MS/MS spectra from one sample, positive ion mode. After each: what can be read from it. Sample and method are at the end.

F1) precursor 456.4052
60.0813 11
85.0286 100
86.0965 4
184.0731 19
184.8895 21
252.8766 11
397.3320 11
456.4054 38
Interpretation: Peaks explained: 397.3320 C24H45O4+, 85.0286 C4H5O2+, 60.0813 C3H10N+. acylcarnitine; CAR 20:0; C27H53NO4; [M+H]+. Branching and the place of the chain on the backbone are not determined. RT = 8.1 min

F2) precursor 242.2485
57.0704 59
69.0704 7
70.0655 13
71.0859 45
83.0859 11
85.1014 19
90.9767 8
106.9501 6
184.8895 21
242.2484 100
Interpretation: Assigned ions: 85.1014 C6H13+, 71.0859 C5H11+, 70.0655 C4H8N+, 57.0704 C4H9+. Likely formula C15H31NO ([M+H]+, ion C15H32NO+). (p = 0.92). RT = 8.3 min.
Ranked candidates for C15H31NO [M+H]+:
- 8% N-pentadecylidenehydroxylamine, CCCCCCCCCCCCCCC=NO
- 3% N-tetradecylmethanimine oxide, C=[N+]([O-])CCCCCCCCCCCCCC
- 89% other

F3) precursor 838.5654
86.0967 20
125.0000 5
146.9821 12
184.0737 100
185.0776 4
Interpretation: Fragments: 184.0737 C5H15NO4P+, 125.0000 C2H6O4P+, 86.0967 C5H12N+. Ion formula C46H81NO10P+; adduct and structure open. (p = 0.97). RT = 8.3 min

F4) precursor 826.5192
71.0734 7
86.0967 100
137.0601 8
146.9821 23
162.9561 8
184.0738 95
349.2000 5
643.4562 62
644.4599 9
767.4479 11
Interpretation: Fragments: 767.4479 C39H69NaO11P+, 146.9821 C2H5NaO4P+, 86.0967 C5H12N+. Ion formula C42H78NNaO11P+; adduct and structure open. Class: Glycerophospholipids. (p = 0.93). RT = 8.4 min

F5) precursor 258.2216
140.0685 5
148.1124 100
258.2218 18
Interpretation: Likely formula C18H27N ([M+H]+, ion C18H28N+). (p = 0.94). RT = 8.4 min

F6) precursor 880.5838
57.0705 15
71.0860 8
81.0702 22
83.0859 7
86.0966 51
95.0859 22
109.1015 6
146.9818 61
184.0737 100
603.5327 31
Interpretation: Ion formula C50H84NNaO8P+; adduct and structure open. Class: Glycerophospholipids. This ion alone may not settle the call. (p = 0.91). RT = 8.6 min

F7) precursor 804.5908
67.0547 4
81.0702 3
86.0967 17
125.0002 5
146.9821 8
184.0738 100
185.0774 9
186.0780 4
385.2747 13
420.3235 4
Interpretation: Assigned ions: 184.0738 C5H15NO4P+, 86.0967 C5H12N+. Likely formula C47H82NO7P ([M+H]+, ion C47H83NO7P+). Class: Glycerophospholipids. (p = 0.96). RT = 8.6 min

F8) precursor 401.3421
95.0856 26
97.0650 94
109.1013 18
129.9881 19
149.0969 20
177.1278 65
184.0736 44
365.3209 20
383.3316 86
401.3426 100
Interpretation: Losses: H2O (water) to 383.3316, H4O2 (two waters) to 365.3209. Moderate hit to 7alpha-Hydroxy-4-cholesten-3-one, CC(C)CCCC(C)C1CCC2C3C(O)C=C4CC(=O)CCC4(C)C3CCC12C; C27H44O2 as [M+H]+. The formula is firmer than the structure. RT = 8.6 min
